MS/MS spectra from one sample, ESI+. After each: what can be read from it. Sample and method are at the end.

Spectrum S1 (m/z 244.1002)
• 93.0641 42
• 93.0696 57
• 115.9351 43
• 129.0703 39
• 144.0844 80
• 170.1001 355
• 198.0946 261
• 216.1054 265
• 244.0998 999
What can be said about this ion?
Likely formula C11H17NO3S ([M+H]+, ion C11H18NO3S+). (p = 0.75). RT = 192 s.
Assigned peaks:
  244.0998 C11H18NO3S+ precursor
  216.1054 C10H18NO2S+
  198.0946 C10H16NOS+
  170.1001 C9H16NS+
  144.0844 C7H14NS+
  129.0703 C10H9+
  93.0696 C7H9+

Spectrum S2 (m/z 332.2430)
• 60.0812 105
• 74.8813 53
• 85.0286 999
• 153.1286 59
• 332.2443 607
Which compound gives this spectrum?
Composition C17H34NO5+; not identified further. Class: Fatty Acyls. (p = 0.92). RT = 235 s.
Assigned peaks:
  332.2443 C17H34NO5+ precursor
  85.0286 C4H5O2+
  60.0812 C3H10N+

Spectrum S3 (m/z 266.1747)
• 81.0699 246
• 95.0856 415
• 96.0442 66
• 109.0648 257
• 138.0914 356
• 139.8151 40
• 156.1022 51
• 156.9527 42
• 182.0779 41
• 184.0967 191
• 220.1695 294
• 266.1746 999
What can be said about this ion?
Composition C15H24NO3+; not identified further. (p = 0.99). RT = 313 s.
Assigned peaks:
  266.1746 C15H24NO3+ precursor
  220.1695 C14H22NO+
  184.0967 C9H14NO3+
  156.1022 C8H14NO2+
  138.0914 C8H12NO+
  109.0648 C7H9O+
  96.0442 C5H6NO+
  95.0856 C7H11+
  81.0699 C6H9+

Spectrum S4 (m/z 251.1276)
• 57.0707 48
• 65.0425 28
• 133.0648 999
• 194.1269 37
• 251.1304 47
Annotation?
Likely formula C14H18O4 ([M+H]+, ion C14H19O4+). Class: Benzene and substituted derivatives. (p = 0.97). RT = 380 s.
Assigned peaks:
  251.1304 C14H19O4+ precursor
  133.0648 C9H9O+
  57.0707 C4H9+

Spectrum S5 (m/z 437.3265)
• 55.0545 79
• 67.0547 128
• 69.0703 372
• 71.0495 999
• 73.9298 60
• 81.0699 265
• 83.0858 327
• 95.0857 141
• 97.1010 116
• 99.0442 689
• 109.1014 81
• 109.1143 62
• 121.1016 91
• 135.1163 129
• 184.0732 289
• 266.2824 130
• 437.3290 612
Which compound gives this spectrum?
Tentative composition C26H45O5+. (p = 0.88). RT = 395 s.
Assigned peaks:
  437.3290 C26H45O5+ precursor
  184.0732 C9H12O4+•
  135.1163 C10H15+
  121.1016 C9H13+
  109.1014 C8H13+
  99.0442 C5H7O2+
  97.1010 C7H13+
  95.0857 C7H11+
  83.0858 C6H11+
  81.0699 C6H9+
  71.0495 C4H7O+
  69.0703 C5H9+
  67.0547 C5H7+
  55.0545 C4H7+

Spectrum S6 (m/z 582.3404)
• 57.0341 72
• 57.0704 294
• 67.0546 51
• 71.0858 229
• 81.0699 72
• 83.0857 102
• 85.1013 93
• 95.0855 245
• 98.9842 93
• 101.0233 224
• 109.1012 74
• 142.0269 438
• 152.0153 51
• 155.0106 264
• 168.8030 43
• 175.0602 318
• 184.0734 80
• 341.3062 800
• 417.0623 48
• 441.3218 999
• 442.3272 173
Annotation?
Composition C27H53NO10P+; not identified further. Class: Glycerophospholipids. (p = 0.99). RT = 418 s.
Assigned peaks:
  441.3218 C25H45O6+
  341.3062 C21H41O3+
  184.0734 C5H15NO4P+
  175.0602 C7H11O5+
  155.0106 C3H8O5P+
  142.0269 C2H9NO4P+
  109.1012 C8H13+
  101.0233 C4H5O3+
  98.9842 H4O4P+
  95.0855 C7H11+
  85.1013 C6H13+
  83.0857 C6H11+
  81.0699 C6H9+
  71.0858 C5H11+
  67.0546 C5H7+
  57.0704 C4H9+
  57.0341 C3H5O+

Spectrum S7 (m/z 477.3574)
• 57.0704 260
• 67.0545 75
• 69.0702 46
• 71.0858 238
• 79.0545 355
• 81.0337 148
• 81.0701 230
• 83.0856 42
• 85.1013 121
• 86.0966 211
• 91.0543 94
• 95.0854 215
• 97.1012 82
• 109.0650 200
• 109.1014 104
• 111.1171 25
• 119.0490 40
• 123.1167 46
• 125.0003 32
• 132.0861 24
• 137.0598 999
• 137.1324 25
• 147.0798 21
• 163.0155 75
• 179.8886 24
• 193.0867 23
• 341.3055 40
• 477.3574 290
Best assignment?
The ion is best explained as C29H49O5+. RT = 421 s.
Assigned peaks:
  477.3574 C29H49O5+ precursor
  341.3055 C21H41O3+
  137.0598 C8H9O2+
  123.1167 C9H15+
  119.0490 C8H7O+
  109.1014 C8H13+
  109.0650 C7H9O+
  97.1012 C7H13+
  95.0854 C7H11+
  91.0543 C7H7+
  85.1013 C6H13+
  83.0856 C6H11+
  81.0701 C6H9+
  81.0337 C5H5O+
  79.0545 C6H7+
  71.0858 C5H11+
  69.0702 C5H9+
  67.0545 C5H7+
  57.0704 C4H9+

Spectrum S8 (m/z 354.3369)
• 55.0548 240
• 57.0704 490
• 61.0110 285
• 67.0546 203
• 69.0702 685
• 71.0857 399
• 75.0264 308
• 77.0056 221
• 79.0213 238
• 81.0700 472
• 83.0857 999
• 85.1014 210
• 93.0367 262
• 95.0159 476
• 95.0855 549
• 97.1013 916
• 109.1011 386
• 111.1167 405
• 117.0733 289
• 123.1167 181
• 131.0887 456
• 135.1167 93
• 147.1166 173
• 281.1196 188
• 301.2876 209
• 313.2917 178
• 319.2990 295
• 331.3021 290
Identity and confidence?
Composition C22H44NO2+; not identified further. (p = 1.00). RT = 474 s.
Assigned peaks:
  319.2990 C22H39O+
  147.1166 C11H15+
  135.1167 C10H15+
  123.1167 C9H15+
  111.1167 C8H15+
  109.1011 C8H13+
  97.1013 C7H13+
  95.0855 C7H11+
  85.1014 C6H13+
  83.0857 C6H11+
  81.0700 C6H9+
  71.0857 C5H11+
  69.0702 C5H9+
  67.0546 C5H7+
  57.0704 C4H9+
  55.0548 C4H7+

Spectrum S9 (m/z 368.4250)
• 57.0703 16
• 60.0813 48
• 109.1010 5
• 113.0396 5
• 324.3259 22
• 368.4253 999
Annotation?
Composition C25H54N+; not identified further. Class: Organonitrogen compounds. (p = 0.96). RT = 489 s.
Assigned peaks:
  368.4253 C25H54N+ precursor
  60.0813 C3H10N+
  57.0703 C4H9+
Structure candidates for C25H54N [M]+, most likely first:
  docosyl(trimethyl)azanium, CCCCCCCCCCCCCCCCCCCCCC[N+](C)(C)C 23%
  methyltrioctylammonium, CCCCCCCC[N+](C)(CCCCCCCC)CCCCCCCC 4%
  other 73%

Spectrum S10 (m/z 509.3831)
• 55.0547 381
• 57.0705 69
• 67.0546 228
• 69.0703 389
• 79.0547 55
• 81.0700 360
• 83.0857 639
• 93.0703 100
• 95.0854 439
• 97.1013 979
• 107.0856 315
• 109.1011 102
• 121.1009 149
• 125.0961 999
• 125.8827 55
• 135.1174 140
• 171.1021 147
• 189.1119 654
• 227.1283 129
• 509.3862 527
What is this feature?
Tentative composition C30H53O6+. (p = 0.59). RT = 510 s.
Assigned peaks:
  509.3862 C30H53O6+ precursor
  227.1283 C12H19O4+
  189.1119 C9H17O4+
  171.1021 C9H15O3+
  135.1174 C10H15+
  125.0961 C8H13O+
  121.1009 C9H13+
  109.1011 C8H13+
  107.0856 C8H11+
  97.1013 C7H13+
  95.0854 C7H11+
  93.0703 C7H9+
  83.0857 C6H11+
  81.0700 C6H9+
  79.0547 C6H7+
  69.0703 C5H9+
  67.0546 C5H7+
  57.0705 C4H9+
  55.0547 C4H7+

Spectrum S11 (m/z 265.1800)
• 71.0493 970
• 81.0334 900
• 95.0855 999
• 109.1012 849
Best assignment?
Composition C16H25O3+; not identified further. (p = 0.97). RT = 530 s.
Assigned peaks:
  109.1012 C8H13+
  95.0855 C7H11+
  81.0334 C5H5O+
  71.0493 C4H7O+
Structure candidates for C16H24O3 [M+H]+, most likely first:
  COC1C=C(CCC2(C)C(C)=CCCC2C)C(=O)O1 11%
  COC1OC(=O)C=C1CCC1(C)C(C)=CCCC1C 4%
  COC(=O)C(=CC=O)CCC1=C(C)CCCC1(C)C 3%
  other 82%

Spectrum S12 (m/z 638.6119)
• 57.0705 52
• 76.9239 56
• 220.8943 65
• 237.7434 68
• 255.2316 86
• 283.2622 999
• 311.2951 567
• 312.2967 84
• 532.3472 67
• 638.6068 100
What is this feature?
Composition C40H80NO4+; not identified further. (p = 0.95). RT = 532 s.
Assigned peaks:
  638.6068 C40H80NO4+ precursor
  311.2951 C20H39O2+
  283.2622 C18H35O2+
  255.2316 C16H31O2+
  57.0705 C4H9+

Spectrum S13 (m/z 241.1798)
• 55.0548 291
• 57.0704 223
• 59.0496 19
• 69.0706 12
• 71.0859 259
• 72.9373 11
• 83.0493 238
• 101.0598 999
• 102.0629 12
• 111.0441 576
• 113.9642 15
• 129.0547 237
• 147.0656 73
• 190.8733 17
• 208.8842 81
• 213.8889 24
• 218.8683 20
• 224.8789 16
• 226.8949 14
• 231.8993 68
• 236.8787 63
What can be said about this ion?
Composition C14H25O3+; not identified further. (p = 0.99). RT = 539 s.
Assigned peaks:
  129.0547 C6H9O3+
  111.0441 C6H7O2+
  101.0598 C5H9O2+
  83.0493 C5H7O+
  71.0859 C5H11+
  57.0704 C4H9+
  55.0548 C4H7+

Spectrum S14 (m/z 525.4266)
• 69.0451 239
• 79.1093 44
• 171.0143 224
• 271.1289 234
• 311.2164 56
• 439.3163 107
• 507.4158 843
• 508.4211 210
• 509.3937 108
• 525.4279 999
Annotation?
C30H57N2O5+ fits the precursor and fragments; [M+H]+ of C30H56N2O5. Structure not assigned. RT = 558 s.
Assigned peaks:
  525.4279 C30H57N2O5+ precursor
  509.3937 C29H53N2O5+
  507.4158 C30H55N2O4+
  439.3163 C24H43N2O5+
  271.1289 C12H19N2O5+
  69.0451 C3H5N2+

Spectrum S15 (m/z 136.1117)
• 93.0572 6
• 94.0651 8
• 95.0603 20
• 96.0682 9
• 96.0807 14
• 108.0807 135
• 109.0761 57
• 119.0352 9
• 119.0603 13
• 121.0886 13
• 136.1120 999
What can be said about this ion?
Composition C9H14N+; not identified further. (p = 0.94). RT = 707 s.
Assigned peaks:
  136.1120 C9H14N+ precursor
  108.0807 C7H10N+
  96.0807 C6H10N+
  94.0651 C6H8N+

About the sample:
Species: Mus musculus
Instrument: Q Exactive
Preparation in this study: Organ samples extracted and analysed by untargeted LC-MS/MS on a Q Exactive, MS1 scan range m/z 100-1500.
Run details: sex: female
Project: ABX 3D Mouse Plates 22-28
